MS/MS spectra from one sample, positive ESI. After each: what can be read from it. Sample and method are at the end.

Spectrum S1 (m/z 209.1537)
- [69.071,184] "C5H9+"
- [81.071,253] "C6H9+"
- [93.070,339] "C7H9+"
- [95.086,270] "C7H11+"
- [99.081,267] "C6H11O+"
- [107.086,581] "C8H11+"
- [109.102,272] "C8H13+"
- [121.065,179] "C8H9O+ loss of C5H12O"
- [121.101,479] "C9H13+ loss of C4H8O2"
- [123.081,218] "C8H11O+ loss of C5H10O"
- [133.101,342] "C10H13+ loss of C3H8O2"
- [149.096,1000] "C10H13O+ loss of C3H8O"
- [149.132,254] "C11H17+ loss of C2H4O2"
- [151.112,461] "C10H15O+ loss of C3H6O"
- [163.148,183] "C12H19+ loss of CH2O2"
- [173.133,230] "C13H17+ loss of 2 H2O"
- [191.143,355] "C13H19O+ loss of H2O"
- [209.154,524] "C13H21O2+ precursor"
-> Ion formula C13H21O2+; adduct and structure open. CE 27.5.

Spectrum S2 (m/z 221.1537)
- [55.055,84] "C4H7+"
- [67.055,115] "C5H7+"
- [69.071,103] "C5H9+"
- [79.055,501] "C6H7+"
- [81.071,306] "C6H9+"
- [91.055,355] "C7H7+"
- [93.070,1000] "C7H9+"
- [95.050,106] "C6H7O+"
- [95.086,153] "C7H11+"
- [105.070,282] "C8H9+"
- [107.086,635] "C8H11+"
- [119.086,285] "C9H11+"
- [121.102,157] "C9H13+"
- [133.101,81] "C10H13+ loss of C4H8O2"
- [161.133,263] "C12H17+ loss of C2H4O2"
- [185.132,150] "C14H17+ loss of 2 H2O"
- [203.143,105] "C14H19O+ loss of H2O"
- [221.154,302] "C14H21O2+ precursor"
-> Ion formula C14H21O2+; adduct and structure open. CE 27.5.

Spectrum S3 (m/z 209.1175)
- [55.019,349] "C3H3O+"
- [67.055,400] "C5H7+"
- [79.055,241] "C6H7+"
- [81.071,249] "C6H9+"
- [83.050,775] "C5H7O+"
- [91.055,177] "C7H7+"
- [93.070,372] "C7H9+"
- [107.086,199] "C8H11+"
- [111.044,1000] "C6H7O2+ loss of C6H10O"
- [111.081,380] "C7H11O+ loss of C5H6O2"
- [121.102,163] "C9H13+ loss of C3H4O3"
- [135.117,240] "C10H15+ loss of C2H2O3"
- [145.101,224] "C11H13+ loss of CH2O2 + H2O"
- [153.127,321] "C10H17O+ loss of C2O2"
- [163.112,365] "C11H15O+ loss of CH2O2"
- [181.122,216] "C11H17O2+ loss of CO"
- [191.107,242] "C12H15O2+ loss of H2O"
- [209.117,183] "C12H17O3+ precursor"
-> Ion formula C12H17O3+; adduct and structure open. CE 27.5.

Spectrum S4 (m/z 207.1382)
- [81.034,137] "C5H5O+"
- [81.071,178] "C6H9+"
- [85.029,1000] "C4H5O2+"
- [91.055,490] "C7H7+"
- [105.070,136] "C8H9+"
- [109.102,215] "C8H13+ loss of C5H6O2"
- [119.049,485] "C8H7O+ loss of C5H12O"
- [119.086,147] "C9H11+ loss of C4H8O2"
- [121.101,140] "C9H13+ loss of C4H6O2"
- [123.117,726] "C9H15+ loss of C4H4O2"
- [147.044,339]
- [147.117,157] "C11H15+ loss of C2H4O2"
- [149.096,204] "C10H13O+ loss of C3H6O"
- [165.128,156] "C11H17O+ loss of C2H2O"
- [175.039,492]
- [189.128,150] "C13H17O+ loss of H2O"
- [192.042,178]
- [207.138,637] "C13H19O2+ precursor"
-> Ion formula C13H19O2+; adduct and structure open. CE 27.5.

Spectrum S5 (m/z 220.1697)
- [118.065,77] "C8H8N+"
- [132.081,22] "C9H10N+ loss of C5H12O"
- [133.089,10]
- [146.096,23] "C10H12N+ loss of C4H10O"
- [147.104,5]
- [162.091,51] "C10H12NO+ loss of C4H10"
- [176.108,37] "C11H14NO+ loss of C3H8"
- [176.143,244] "C12H18N+ loss of C2H4O"
- [177.115,13]
- [190.123,24] "C12H16NO+ loss of C2H6"
- [202.159,9]
- [220.170,1000] "C14H22NO+ precursor"
-> Likely formula C14H21NO ([M+H]+, ion C14H22NO+). CE 27.5.
Candidates for C14H21NO [M+H]+, with the chance of each: 4-(4-butylphenyl)morpholine, CCCCc1ccc(N2CCOCC2)cc1, p=14% | 4-[4-(2-methylpropyl)phenyl]morpholine, CC(C)Cc1ccc(N2CCOCC2)cc1, p=5% | 4-[3-(2-methylpropyl)phenyl]morpholine, CC(C)Cc1cccc(N2CCOCC2)c1, p=4% | none of these, p=77%

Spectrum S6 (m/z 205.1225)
- [77.039,34]
- [91.055,165] "C7H7+"
- [93.070,593] "C7H9+"
- [95.050,64] "C6H7O+"
- [103.055,29]
- [105.045,26]
- [121.065,1000] "C8H9O+ loss of C5H8O"
- [159.117,27]
- [205.122,155] "C13H17O2+ precursor"
-> Ion formula C13H17O2+; adduct and structure open. CE 27.5.

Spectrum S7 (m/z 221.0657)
- [55.019,437] "C3H3O+"
- [73.029,1000] "C3H5O2+"
- [87.045,793] "C4H7O2+"
- [105.055,200] "C4H9O3+"
- [130.065,93]
- [132.045,21]
- [148.076,26]
- [158.060,29]
- [161.045,30]
- [176.071,76]
-> Likely formula C8H12O7 ([M+H]+, ion C8H13O7+). CE 27.5.

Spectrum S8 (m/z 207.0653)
- [65.039,76] "C5H5+"
- [89.039,41] "C7H5+"
- [91.055,947] "C7H7+ benzyl/tropylium"
- [118.042,71]
- [119.049,905] "C8H7O+ loss of C3H4O3"
- [132.021,73]
- [135.044,38] "C8H7O2+ loss of C3H4O2"
- [136.052,44]
- [146.036,78]
- [147.044,771] "C9H7O2+ coumaroyl acylium"
- [149.023,116] "C8H5O3+ loss of C3H6O"
- [157.040,111]
- [164.047,87]
- [174.032,57]
- [175.039,1000] "C10H7O3+ loss of CH4O"
- [179.070,110] "C10H11O3+ loss of CO"
- [192.042,164] "C10H8O4+•"
- [207.065,665] "C11H11O4+ precursor"
-> C11H12O5, seen as [M+H-H2O]+. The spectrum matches Sinapic acid, COc1cc(C=CC(=O)O)cc(OC)c1O (MSI level 2). CE 27.5.

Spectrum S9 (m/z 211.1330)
- [55.055,375] "C4H7+"
- [56.966,419]
- [67.055,274] "C5H7+"
- [79.055,292] "C6H7+"
- [81.034,1000] "C5H5O+"
- [81.071,348] "C6H9+"
- [83.050,476] "C5H7O+"
- [83.086,400] "C6H11+"
- [91.055,346] "C7H7+"
- [93.071,211] "C7H9+"
- [95.050,380] "C6H7O+"
- [95.086,162] "C7H11+"
- [105.070,267] "C8H9+"
- [119.086,183] "C9H11+ loss of C3H8O3"
- [157.101,179] "C12H13+ loss of 3 H2O"
- [175.112,212] "C12H15O+ loss of 2 H2O"
- [193.123,476] "C12H17O2+ loss of H2O"
- [211.133,270] "C12H19O3+ precursor"
-> Ion formula C12H19O3+; adduct and structure open. CE 27.5.
Candidates for C12H18O3 [M+H]+, with the chance of each: 2-furan-octanoic acid, O=C(O)CCCCCCCc1ccco1, p=47% | none of these, p=53%

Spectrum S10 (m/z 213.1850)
- [55.055,496] "C4H7+"
- [67.055,191] "C5H7+"
- [69.071,1000] "C5H9+"
- [71.050,164] "C4H7O+"
- [81.071,520] "C6H9+"
- [83.086,193] "C6H11+"
- [85.065,396] "C5H9O+"
- [93.070,342] "C7H9+"
- [95.086,856] "C7H11+"
- [97.102,241] "C7H13+"
- [99.081,274] "C6H11O+"
- [107.086,460] "C8H11+"
- [109.102,341] "C8H13+"
- [121.101,718]
- [135.117,370] "C10H15+ loss of C3H10O2"
- [137.133,303] "C10H17+ loss of C3H8O2"
- [177.164,869] "C13H21+ loss of 2 H2O"
- [195.174,240] "C13H23O+ loss of H2O"
-> Likely formula C13H24O2 ([M+H]+, ion C13H25O2+). CE 27.5.

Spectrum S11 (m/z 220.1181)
- [57.071,68] "C4H9+"
- [59.050,52] "C3H7O+"
- [67.055,42] "C5H7+"
- [69.071,47] "C5H9+"
- [70.030,62] "C3H4NO+"
- [72.045,167] "C3H6NO+"
- [73.029,35] "C3H5O2+"
- [85.066,112] "C5H9O+"
- [90.056,1000] "C3H8NO2+"
- [95.050,55] "C6H7O+"
- [98.024,165] "C4H4NO2+"
- [103.076,72] "C5H11O2+"
- [116.035,148] "C4H6NO3+"
- [124.076,187] "C7H10NO+ loss of C2H8O4"
- [142.086,80] "C7H12NO2+ loss of C2H6O3"
- [184.097,203] "C9H14NO3+ loss of 2 H2O"
- [202.107,313] "C9H16NO4+ loss of H2O"
- [220.118,357] "C9H18NO5+ precursor"
-> C9H17NO5, seen as [M+H]+. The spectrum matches pantothenic acid, CC(C)(CO)C(O)C(=O)NCCC(=O)O (MSI level 2). CE 27.5.

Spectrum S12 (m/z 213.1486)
- [55.019,108] "C3H3O+"
- [55.055,495] "C4H7+"
- [67.055,207] "C5H7+"
- [69.071,101] "C5H9+"
- [71.050,514] "C4H7O+"
- [79.055,150] "C6H7+"
- [81.071,222] "C6H9+"
- [83.086,331] "C6H11+"
- [87.045,75] "C4H7O2+"
- [93.070,148] "C7H9+"
- [95.086,73] "C7H11+"
- [97.065,757] "C6H9O+"
- [97.102,501] "C7H13+"
- [107.086,158] "C8H11+"
- [109.102,116] "C8H13+"
- [125.096,304] "C8H13O+ loss of C4H8O2"
- [195.138,377] "C12H19O2+ loss of H2O"
- [213.148,1000] "C12H21O3+ precursor"
-> Ion formula C12H21O3+; adduct and structure open. CE 27.5.

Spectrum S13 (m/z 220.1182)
- [57.071,53] "C4H9+"
- [59.050,45] "C3H7O+"
- [67.055,58] "C5H7+"
- [69.071,42] "C5H9+"
- [70.030,66] "C3H4NO+"
- [72.045,147] "C3H6NO+"
- [73.029,35] "C3H5O2+"
- [85.065,101] "C5H9O+"
- [90.056,1000] "C3H8NO2+"
- [95.050,68] "C6H7O+"
- [98.024,162] "C4H4NO2+"
- [103.076,72] "C5H11O2+"
- [116.035,130] "C4H6NO3+"
- [124.076,157] "C7H10NO+ loss of C2H8O4"
- [142.086,73] "C7H12NO2+ loss of C2H6O3"
- [184.097,204] "C9H14NO3+ loss of 2 H2O"
- [202.107,313] "C9H16NO4+ loss of H2O"
- [220.118,389] "C9H18NO5+ precursor"
-> pantothenic acid, C9H17NO5, [M+H]+, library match (level 2). SMILES C(CC(=O)O)NC(=O)C(O)C(C)(C)CO. CE 27.5.

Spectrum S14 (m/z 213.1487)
- [55.055,202] "C4H7+"
- [67.055,720] "C5H7+"
- [69.071,208] "C5H9+"
- [79.055,380] "C6H7+"
- [81.071,1000] "C6H9+"
- [83.086,212] "C6H11+"
- [91.055,226] "C7H7+"
- [93.070,608] "C7H9+"
- [95.086,286] "C7H11+"
- [97.065,118] "C6H9O+"
- [107.086,318] "C8H11+"
- [121.101,189] "C9H13+ loss of C3H8O3"
- [131.086,108] "C10H11+ loss of C2H10O3"
- [133.101,178] "C10H13+ loss of C2H8O3"
- [135.117,133] "C10H15+ loss of C2H6O3"
- [149.133,371] "C11H17+ loss of CH2O2 + H2O"
- [159.117,185] "C12H15+ loss of 3 H2O"
- [177.127,109] "C12H17O+ loss of 2 H2O"
-> Ion formula C12H21O3+; adduct and structure open. CE 27.5.
Candidates for C12H22O4 [M+H-H2O]+, with the chance of each: Dodecanedioic acid, O=C(O)CCCCCCCCCCC(=O)O, p=13% | none of these, p=87%

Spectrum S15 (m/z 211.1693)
- [55.055,133] "C4H7+"
- [67.055,246] "C5H7+"
- [69.071,155] "C5H9+"
- [81.071,252] "C6H9+"
- [83.050,138] "C5H7O+"
- [93.070,110] "C7H9+"
- [95.086,361] "C7H11+"
- [107.086,246] "C8H11+"
- [109.065,129] "C7H9O+"
- [109.102,1000] "C8H13+"
- [119.086,217]
- [123.081,148] "C8H11O+ loss of C5H12O"
- [133.101,196] "C10H13+ loss of C3H10O2"
- [135.117,666] "C10H15+ loss of C3H8O2"
- [137.096,178] "C9H13O+ loss of C4H10O"
- [151.148,125] "C11H19+ loss of C2H4O2"
- [175.148,223] "C13H19+ loss of 2 H2O"
- [193.159,187] "C13H21O+ loss of H2O"
-> Ion formula C13H23O2+; adduct and structure open. CE 27.5.

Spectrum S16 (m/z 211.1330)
- [55.055,375] "C4H7+"
- [56.966,419]
- [67.055,274] "C5H7+"
- [79.055,292] "C6H7+"
- [81.034,1000] "C5H5O+"
- [81.071,348] "C6H9+"
- [83.050,476] "C5H7O+"
- [83.086,400] "C6H11+"
- [91.055,346] "C7H7+"
- [93.071,211] "C7H9+"
- [95.050,380] "C6H7O+"
- [95.086,162] "C7H11+"
- [105.070,267] "C8H9+"
- [119.086,183] "C9H11+ loss of C3H8O3"
- [157.101,179] "C12H13+ loss of 3 H2O"
- [175.112,212] "C12H15O+ loss of 2 H2O"
- [193.123,476] "C12H17O2+ loss of H2O"
- [211.133,270] "C12H19O3+ precursor"
-> Ion formula C12H19O3+; adduct and structure open. CE 27.5.
Candidates for C12H18O3 [M+H]+, with the chance of each: 2-furan-octanoic acid, O=C(O)CCCCCCCc1ccco1, p=47% | none of these, p=53%

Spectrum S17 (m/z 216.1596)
- [55.055,25]
- [83.050,31]
- [86.097,1000] "C5H12N+"
- [111.045,51]
- [128.107,500] "C7H14NO+ loss of C4H8O2"
- [155.070,64]
- [170.118,592] "C9H16NO2+ loss of C2H6O"
- [173.081,49]
- [174.149,66] "C9H20NO2+ loss of C2H2O"
- [216.160,35] "C11H22NO3+ precursor"
-> Putatively Ethyl 3-(N-butylacetamido)propionate (C11H21NO3, [M+H]+): CCCCN(CCC(=O)OCC)C(C)=O. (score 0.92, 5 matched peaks). CE 27.5.

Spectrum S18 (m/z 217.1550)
- [55.055,192] "C4H7+"
- [70.066,52] "C4H8N+"
- [72.082,1000] "C4H10N+"
- [83.050,150] "C5H7O+"
- [84.081,25]
- [89.060,38]
- [101.009,37]
- [101.060,75] "C5H9O2+"
- [111.044,254] "C6H7O2+"
- [113.060,26]
- [118.086,32]
- [119.019,69]
- [127.076,31]
- [129.055,35]
- [145.035,66]
- [155.070,256]
- [173.081,213]
- [189.024,30]
-> Likely formula C10H20N2O3 ([M+H]+, ion C10H21N2O3+). CE 27.5.

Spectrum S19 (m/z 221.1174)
- [79.055,197] "C6H7+"
- [81.071,650] "C6H9+"
- [91.055,313] "C7H7+"
- [93.070,451] "C7H9+"
- [95.050,120] "C6H7O+"
- [105.070,137] "C8H9+"
- [107.050,163] "C7H7O+"
- [109.065,192] "C7H9O+"
- [119.049,457] "C8H7O+"
- [119.086,120] "C9H11+"
- [133.101,135] "C10H13+ loss of C3H4O3"
- [137.060,1000] "C8H9O2+ loss of C5H8O"
- [147.117,190] "C11H15+ loss of C2H2O3"
- [175.112,243] "C12H15O+ loss of CH2O2"
- [179.107,89] "C11H15O2+ loss of C2H2O"
- [193.122,212] "C12H17O2+ loss of CO"
- [203.107,132] "C13H15O2+ loss of H2O"
- [221.117,618] "C13H17O3+ precursor"
-> Ion formula C13H17O3+; adduct and structure open. CE 27.5.

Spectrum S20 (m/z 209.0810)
- [65.039,112] "C5H5+"
- [75.045,92] "C3H7O2+"
- [91.055,413] "C7H7+"
- [93.034,282] "C6H5O+"
- [93.071,150] "C7H9+"
- [95.050,189] "C6H7O+"
- [103.055,163] "C8H7+"
- [106.042,824] "C7H6O+•"
- [121.065,723] "C8H9O+ loss of C3H4O3"
- [125.060,210] "C7H9O2+ loss of C4H4O2"
- [134.036,127] "C8H6O2+•"
- [137.060,106] "C8H9O2+ loss of C3H4O2"
- [148.052,100] "C9H8O2+•"
- [149.060,1000] "C9H9O2+ loss of C2H4O2"
- [153.091,171] "C9H13O2+ loss of C2O2"
- [177.054,305] "C10H9O3+ loss of CH4O"
- [181.086,204] "C10H13O3+ loss of CO"
- [209.082,132] "C11H13O4+ precursor"
-> Ion formula C11H13O4+; adduct and structure open. CE 27.5.

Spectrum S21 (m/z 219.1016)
- [91.055,79] "C7H7+"
- [115.054,75] "C9H7+"
- [128.062,74]
- [129.070,337] "C10H9+ loss of C3H6O3"
- [131.086,326] "C10H11+ loss of C3H4O3"
- [141.070,321] "C11H9+ loss of C2H6O3"
- [145.065,69] "C10H9O+ loss of C3H6O2"
- [157.065,201] "C11H9O+ loss of C2H6O2"
- [158.073,179] "C11H10O+•"
- [159.081,239] "C11H11O+ loss of C2H4O2"
- [169.065,138] "C12H9O+ loss of CH6O2"
- [174.068,662] "C11H10O2+•"
- [175.075,113] "C11H11O2+ loss of C2H4O"
- [186.068,175] "C12H10O2+•"
- [189.091,912] "C12H13O2+ loss of CH2O"
- [191.107,83] "C12H15O2+ loss of CO"
- [201.091,338] "C13H13O2+ loss of H2O"
- [219.102,1000] "C13H15O3+ precursor"
-> Ion formula C13H15O3+; adduct and structure open. CE 27.5.

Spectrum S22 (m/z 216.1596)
- [56.050,16] "C3H6N+"
- [57.034,23] "C3H5O+"
- [58.066,22] "C3H8N+"
- [70.066,19] "C4H8N+"
- [79.055,16] "C6H7+"
- [81.071,35] "C6H9+"
- [84.081,74] "C5H10N+"
- [86.097,22] "C5H12N+"
- [93.070,15] "C7H9+"
- [96.081,35] "C6H10N+"
- [107.086,34] "C8H11+"
- [111.044,17] "C6H7O2+"
- [121.017,32]
- [149.096,24] "C10H13O+ loss of CH9NO2"
- [155.070,17]
- [180.138,18] "C11H18NO+ loss of 2 H2O"
- [198.149,293] "C11H20NO2+ loss of H2O"
- [216.159,1000] "C11H22NO3+ precursor"
-> Likely formula C11H21NO3 ([M+H]+, ion C11H22NO3+). CE 27.5.

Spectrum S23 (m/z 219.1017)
- [91.055,74] "C7H7+"
- [115.055,65] "C9H7+"
- [128.062,67]
- [129.070,328] "C10H9+ loss of C3H6O3"
- [131.049,62] "C9H7O+ loss of C4H8O2"
- [131.086,310] "C10H11+ loss of C3H4O3"
- [141.070,307] "C11H9+ loss of C2H6O3"
- [157.065,191] "C11H9O+ loss of C2H6O2"
- [158.073,188] "C11H10O+•"
- [159.080,250] "C11H11O+ loss of C2H4O2"
- [169.065,120] "C12H9O+ loss of CH6O2"
- [170.072,61]
- [174.068,670] "C11H10O2+•"
- [175.075,96] "C11H11O2+ loss of C2H4O"
- [186.068,175] "C12H10O2+•"
- [189.091,873] "C12H13O2+ loss of CH2O"
- [201.091,359] "C13H13O2+ loss of H2O"
- [219.102,1000] "C13H15O3+ precursor"
-> Ion formula C13H15O3+; adduct and structure open. CE 27.5.

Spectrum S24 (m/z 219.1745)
- [55.055,37]
- [79.055,39]
- [83.050,328] "C5H7O+"
- [91.055,23]
- [93.070,190] "C7H9+"
- [105.070,25]
- [121.101,1000] "C9H13+ loss of C6H10O"
- [219.174,40] "C15H23O+ precursor"
-> Ion formula C15H23O+; adduct and structure open. CE 27.5.
Candidates for C15H22O [M+H]+, with the chance of each: Curlone, C=C1C=CC(C(C)CC(=O)C=C(C)C)CC1, p=43% | none of these, p=57%

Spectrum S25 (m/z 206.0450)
- [132.045,24]
- [178.050,1000] "C9H8NO3+ loss of CO"
- [206.045,446] "C10H8NO4+ precursor"
-> Likely formula C10H7NO4 ([M+H]+, ion C10H8NO4+). Class: Quinolines and derivatives. CE 27.5.
Candidates for C10H7NO4 [M+H]+, with the chance of each: xanthurenic acid, O=C(O)c1cc(O)c2cccc(O)c2n1, p=36% | 6-hydroxykynurenic acid, O=C(O)c1cc(=O)c2cc(O)ccc2[nH]1, p=4% | none of these, p=60%

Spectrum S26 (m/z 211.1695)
- [55.055,197] "C4H7+"
- [67.055,195] "C5H7+"
- [69.071,314] "C5H9+"
- [71.050,638] "C4H7O+"
- [81.071,435] "C6H9+"
- [93.071,450] "C7H9+"
- [95.086,542] "C7H11+"
- [97.065,249] "C6H9O+"
- [107.086,375] "C8H11+"
- [109.102,332] "C8H13+"
- [119.086,301]
- [121.101,264] "C9H13+ loss of C4H10O2"
- [123.117,755] "C9H15+ loss of C4H8O2"
- [133.101,355] "C10H13+ loss of C3H10O2"
- [135.117,831] "C10H15+ loss of C3H8O2"
- [175.148,512] "C13H19+ loss of 2 H2O"
- [193.159,219] "C13H21O+ loss of H2O"
- [211.169,1000] "C13H23O2+ precursor"
-> Likely formula C13H22O2 ([M+H]+, ion C13H23O2+). CE 27.5.

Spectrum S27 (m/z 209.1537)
- [79.055,98] "C6H7+"
- [81.071,237] "C6H9+"
- [93.071,125] "C7H9+"
- [95.050,201] "C6H7O+"
- [95.086,86] "C7H11+"
- [97.065,322] "C6H9O+"
- [105.070,103] "C8H9+"
- [107.086,168] "C8H11+"
- [109.065,1000] "C7H9O+"
- [109.102,218] "C8H13+"
- [121.101,203] "C9H13+ loss of C4H8O2"
- [131.086,102] "C10H11+ loss of C3H10O2"
- [133.101,406] "C10H13+ loss of C3H8O2"
- [135.081,113] "C9H11O+ loss of C4H10O"
- [153.091,256] "C9H13O2+ loss of C4H8"
- [173.133,174] "C13H17+ loss of 2 H2O"
- [191.143,204] "C13H19O+ loss of H2O"
- [209.154,303] "C13H21O2+ precursor"
-> Ion formula C13H21O2+; adduct and structure open. CE 27.5.

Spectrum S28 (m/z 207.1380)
- [67.055,238] "C5H7+"
- [69.034,93] "C4H5O+"
- [85.065,84] "C5H9O+"
- [91.055,86] "C7H7+"
- [93.071,133] "C7H9+"
- [95.086,1000] "C7H11+"
- [105.070,132] "C8H9+"
- [107.086,182] "C8H11+"
- [119.086,196] "C9H11+ loss of C4H8O2"
- [121.101,151] "C9H13+ loss of C4H6O2"
- [123.081,403] "C8H11O+ loss of C5H8O"
- [123.117,73] "C9H15+ loss of C4H4O2"
- [147.117,136] "C11H15+ loss of C2H4O2"
- [149.096,456] "C10H13O+ loss of C3H6O"
- [161.132,117] "C12H17+ loss of CH2O2"
- [165.127,160] "C11H17O+ loss of C2H2O"
- [189.127,170] "C13H17O+ loss of H2O"
- [207.138,324] "C13H19O2+ precursor"
-> Ion formula C13H19O2+; adduct and structure open. CE 27.5.
Candidates for C13H18O2 [M+H]+, with the chance of each: 4-Oxo-b-ionone, CC(=O)C=CC1=C(C)C(=O)CCC1(C)C, p=8% | 3,5,5-trimethyl-4-[(E)-3-oxobut-1-enyl]cyclohex-2-en-1-one, CC(=O)C=CC1C(C)=CC(=O)CC1(C)C, p=5% | none of these, p=87%

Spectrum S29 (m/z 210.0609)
- [68.998,123] "C3HO2+"
- [87.008,49] "C3H3O3+"
- [111.008,109] "C5H3O3+ loss of CH9NO4"
- [115.003,24] "C4H3O4+ loss of C2H9NO3"
- [129.018,1000] "C5H5O4+ loss of CH7NO3"
- [139.003,287]
- [147.029,479] "C5H7O5+ loss of CH5NO2"
- [157.013,457] "C6H5O5+ loss of 2 H2O + NH3"
- [175.024,254] "C6H7O6+ loss of H2O + NH3"
- [193.034,41] "C6H9O7+ loss of NH3"
-> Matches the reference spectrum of Citric acid. Formula C6H8O7, ion [M+NH4]+, structure O=C(O)CC(O)(CC(=O)O)C(=O)O. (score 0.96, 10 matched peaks). CE 27.5.

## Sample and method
Study organism: Pinellia ternata
Mass spectrometer: Q Exactive
Dataset: Reference metabolome of Pinellia ternata, several tissues, redundant spectra removed
